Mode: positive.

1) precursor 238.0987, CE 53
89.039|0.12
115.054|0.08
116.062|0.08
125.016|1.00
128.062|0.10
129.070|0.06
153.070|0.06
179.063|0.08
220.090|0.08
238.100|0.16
Formula C13H16ClNO, ion [M+H]+. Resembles Ketamine (CNC1(c2ccccc2Cl)CCCCC1=O) but not peak for peak; possibly an isomer. Class: Benzenoids > Benzene and substituted derivatives. RT = 29.9 min.
Peaks:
  89.039 C7H5+
  115.054 C9H7+
  125.016 C7H6Cl+
  129.070 C10H9+
  238.100 C13H17ClNO+ precursor

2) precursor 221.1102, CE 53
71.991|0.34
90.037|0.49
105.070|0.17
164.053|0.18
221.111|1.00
Xylazine, Cc1cccc(C)c1NC1=NCCCS1 or a close isomer (C12H16N2S, [M+H]+). Likely class: Benzene and substituted derivatives. RT = 29.8 min.
Chance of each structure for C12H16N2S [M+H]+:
  Xylazine, Cc1cccc(C)c1NC1=NCCCS1 46%
  not listed 54%
Peaks:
  71.991 C2H2NS+
  90.037 C3H8NS+
  105.070 C8H9+
  164.053 C9H10NS+ (loss of C3H7N)
  221.111 C12H17N2S+ precursor

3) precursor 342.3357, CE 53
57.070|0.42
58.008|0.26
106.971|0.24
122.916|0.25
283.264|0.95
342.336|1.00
Composition C21H44NO2+; not identified further. RT = 30.0 min.
Chance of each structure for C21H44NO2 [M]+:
  hexadecanoylcholine, CCCCCCCCCCCCCCCC(=O)OCC[N+](C)(C)C 35%
  not listed 65%
Peaks:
  57.070 C4H9+
  283.264 C18H35O2+ (loss of C3H9N)
  342.336 C21H44NO2+ precursor

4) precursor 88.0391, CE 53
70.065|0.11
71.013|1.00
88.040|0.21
Composition C3H6NO2+; not identified further. RT = 29.5 min.
Peaks:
  71.013 C3H3O2+ (loss of NH3)
  88.040 C3H6NO2+ precursor

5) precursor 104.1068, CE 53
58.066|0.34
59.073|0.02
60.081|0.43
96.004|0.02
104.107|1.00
[M]+ of C5H14NO: Choline, C[N+](C)(C)CCO. Likely class: Organonitrogen compounds. RT = 29.8 min.
Chance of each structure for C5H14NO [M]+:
  Choline, C[N+](C)(C)CCO 92%
  not listed 8%
Peaks:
  58.066 C3H8N+ dimethyliminium
  60.081 C3H10N+ protonated trimethylamine
  104.107 C5H14NO+ precursor

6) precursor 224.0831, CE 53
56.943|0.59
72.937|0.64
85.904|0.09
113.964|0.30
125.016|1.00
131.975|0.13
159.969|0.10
Not annotated. RT = 30.0 min

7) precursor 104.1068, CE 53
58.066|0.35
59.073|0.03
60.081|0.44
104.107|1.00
[M]+ of C5H14NO: Choline, C[N+](C)(C)CCO. Likely class: Organonitrogen compounds. RT = 29.5 min.
Chance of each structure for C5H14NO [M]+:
  Choline, C[N+](C)(C)CCO 92%
  not listed 8%
Peaks:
  58.066 C3H8N+ dimethyliminium
  60.081 C3H10N+ protonated trimethylamine
  104.107 C5H14NO+ precursor

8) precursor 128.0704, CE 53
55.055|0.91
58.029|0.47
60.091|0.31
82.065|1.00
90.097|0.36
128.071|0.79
Composition C6H10NO2+; not identified further. RT = 29.3 min.
Chance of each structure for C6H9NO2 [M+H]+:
  2,3,4,5-tetrahydropyridine-2-carboxylic acid, O=C(O)C1CCCC=N1 27%
  4-Methylene-proline, C=C1CNC(C(=O)O)C1 12%
  3-azabicyclo[3.1.0]hexane-2-carboxylic acid, O=C(O)C1NCC2CC21 5%
  not listed 56%
Peaks:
  55.055 C4H7+ (loss of C2H3NO2)
  58.029 C2H4NO+ (loss of C4H6O)
  82.065 C5H8N+ (loss of CH2O2)
  128.071 C6H10NO2+ precursor

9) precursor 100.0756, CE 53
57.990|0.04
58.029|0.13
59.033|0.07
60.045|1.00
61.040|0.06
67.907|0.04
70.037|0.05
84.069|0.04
Composition C5H10NO+; not identified further. RT = 29.6 min.
Peaks:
  58.029 C2H4NO+ (loss of C3H6)
  60.045 C2H6NO+ (loss of C3H4)

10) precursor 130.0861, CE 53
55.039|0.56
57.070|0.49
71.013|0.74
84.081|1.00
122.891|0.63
Composition C6H12NO2+; not identified further. RT = 30.1 min.
Chance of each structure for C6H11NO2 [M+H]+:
  3-methylenenorvaline, C=C(CC)C(N)C(=O)O 13%
  (4-methylpyrrolidin-2-yl) formate, CC1CNC(OC=O)C1 9%
  Pipecolic acid, O=C(O)C1CCCCN1 4%
  not listed 74%
Peaks:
  57.070 C4H9+ (loss of C2H3NO2)
  71.013 C3H3O2+ (loss of C3H9N)
  84.081 C5H10N+ (loss of CH2O2)

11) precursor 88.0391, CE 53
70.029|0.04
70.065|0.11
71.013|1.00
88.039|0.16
Composition C3H6NO2+; not identified further. RT = 29.9 min.
Peaks:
  70.029 C3H4NO+ (loss of H2O)
  71.013 C3H3O2+ (loss of NH3)
  88.039 C3H6NO2+ precursor

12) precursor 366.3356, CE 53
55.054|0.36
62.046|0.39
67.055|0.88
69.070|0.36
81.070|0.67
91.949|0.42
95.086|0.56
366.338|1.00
Composition C23H44NO2+; not identified further. RT = 29.6 min.
Peaks:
  55.054 C4H7+
  67.055 C5H7+
  69.070 C5H9+
  81.070 C6H9+
  95.086 C7H11+
  366.338 C23H44NO2+ precursor

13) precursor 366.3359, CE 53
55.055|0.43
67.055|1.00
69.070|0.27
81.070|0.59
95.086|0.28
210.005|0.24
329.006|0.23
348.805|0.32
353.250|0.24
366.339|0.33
Composition C23H44NO2+; not identified further. RT = 29.2 min.
Peaks:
  55.055 C4H7+
  67.055 C5H7+
  69.070 C5H9+
  81.070 C6H9+
  95.086 C7H11+
  366.339 C23H44NO2+ precursor

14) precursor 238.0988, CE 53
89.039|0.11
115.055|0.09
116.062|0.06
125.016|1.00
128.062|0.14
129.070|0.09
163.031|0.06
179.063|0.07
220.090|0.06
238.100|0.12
Level 2: Ketamine | C13H16ClNO | [M+H]+ | CNC1(c2ccccc2Cl)CCCCC1=O. Belongs to Benzenoids > Benzene and substituted derivatives. RT = 29.5 min.
Peaks:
  89.039 C7H5+
  115.055 C9H7+
  125.016 C7H6Cl+ chlorobenzyl
  128.062 C10H8+•
  129.070 C10H9+
  163.031 C10H8Cl+ (loss of C3H9NO)
  238.100 C13H17ClNO+ precursor

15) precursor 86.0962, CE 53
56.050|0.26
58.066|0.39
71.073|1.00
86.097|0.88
Composition C5H12N+; not identified further. Likely class: Organonitrogen compounds. RT = 29.8 min.
Peaks:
  56.050 C3H6N+ (loss of C2H6)
  58.066 C3H8N+ (loss of C2H4)
  86.097 C5H12N+ precursor

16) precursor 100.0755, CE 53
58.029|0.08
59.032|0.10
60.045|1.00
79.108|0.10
Composition C5H10NO+; not identified further. RT = 30.0 min.
Peaks:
  58.029 C2H4NO+ (loss of C3H6)
  60.045 C2H6NO+ (loss of C3H4)

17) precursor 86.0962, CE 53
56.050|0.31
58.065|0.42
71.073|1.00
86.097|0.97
Composition C5H12N+; not identified further. Likely class: Organonitrogen compounds. RT = 29.4 min.
Peaks:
  56.050 C3H6N+ (loss of C2H6)
  58.065 C3H8N+ (loss of C2H4)
  86.097 C5H12N+ precursor

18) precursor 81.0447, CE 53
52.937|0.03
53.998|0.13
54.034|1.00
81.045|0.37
Composition C4H5N2+; not identified further. RT = 29.6 min.
Chance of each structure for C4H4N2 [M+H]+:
  Pyrimidine, c1cncnc1 37%
  Pyrazine, c1cnccn1 16%
  Pyridazine, c1ccnnc1 5%
  not listed 42%
Peaks:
  54.034 C3H4N+ (loss of HCN)
  81.045 C4H5N2+ precursor

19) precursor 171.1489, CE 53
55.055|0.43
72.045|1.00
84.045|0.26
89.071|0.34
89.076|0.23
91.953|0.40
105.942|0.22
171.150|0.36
Ion C9H19N2O+, likely [M+H]+ of C9H18N2O; structure open. RT = 29.2 min.
Chance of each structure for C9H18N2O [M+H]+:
  3-Cyclohexyl-1,1-dimethylurea, CN(C)C(=O)NC1CCCCC1 28%
  N,N,4,4,6-pentamethyl-5,6-dihydro-1,3-oxazin-2-amine, CC1CC(C)(C)N=C(N(C)C)O1 4%
  not listed 68%
Peaks:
  55.055 C4H7+
  72.045 C3H6NO+ (loss of C6H13N)
  84.045 C4H6NO+ (loss of C5H13N)
  89.071 C3H9N2O+ (loss of C6H10)
  171.150 C9H19N2O+ precursor

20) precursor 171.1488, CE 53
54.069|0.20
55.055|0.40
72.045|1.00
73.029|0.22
Composition C9H19N2O+; not identified further. RT = 29.6 min.
Chance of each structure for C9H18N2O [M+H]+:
  3-Cyclohexyl-1,1-dimethylurea, CN(C)C(=O)NC1CCCCC1 13%
  not listed 87%
Peaks:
  55.055 C4H7+
  72.045 C3H6NO+ (loss of C6H13N)

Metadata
Source: Rattus norvegicus
Acquired on: Thermo Q Exactive Orbitrap
Preparation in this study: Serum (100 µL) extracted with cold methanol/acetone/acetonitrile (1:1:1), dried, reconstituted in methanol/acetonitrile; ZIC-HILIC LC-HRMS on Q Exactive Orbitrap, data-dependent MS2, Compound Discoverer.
This injection: material: serum; time: 3 weeks treatment; treatment: vehicle (saline); health: control (group housed); chromatography: HILIC; SeQuant ZIC-HILIC (150 x 2.1mm,5um)
Data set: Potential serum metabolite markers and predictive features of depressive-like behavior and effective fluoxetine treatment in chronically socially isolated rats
